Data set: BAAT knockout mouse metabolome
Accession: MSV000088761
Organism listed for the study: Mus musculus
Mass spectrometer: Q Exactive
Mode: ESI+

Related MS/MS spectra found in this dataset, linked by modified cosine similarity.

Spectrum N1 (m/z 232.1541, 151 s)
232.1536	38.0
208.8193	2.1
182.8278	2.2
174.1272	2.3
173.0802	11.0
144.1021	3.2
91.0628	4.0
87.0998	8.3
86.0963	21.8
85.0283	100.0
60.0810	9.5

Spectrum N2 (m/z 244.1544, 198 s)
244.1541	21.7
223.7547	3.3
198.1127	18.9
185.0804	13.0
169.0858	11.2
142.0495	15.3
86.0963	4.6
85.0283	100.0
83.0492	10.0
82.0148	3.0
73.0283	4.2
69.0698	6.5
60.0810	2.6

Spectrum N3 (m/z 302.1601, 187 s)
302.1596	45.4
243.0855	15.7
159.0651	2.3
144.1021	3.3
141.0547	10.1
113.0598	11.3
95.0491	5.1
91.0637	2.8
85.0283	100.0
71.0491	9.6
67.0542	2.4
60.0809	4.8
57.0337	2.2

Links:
N3 - N1: 70.0060 (+C3H2O2)
N3 - N2: 58.0057 (+C2H2O2)

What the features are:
N3: Level 3: CAR 7:2;O2 | C14H23NO6 | [M+H]+. The places of the oxygens and of any double bond are not determined.
N1: CAR 4:0, C11H22NO4, [M]+ (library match). Belongs to acylcarnitine.
N2: Lipid: CAR 5:1 (C12H21NO4, [M+H]+).
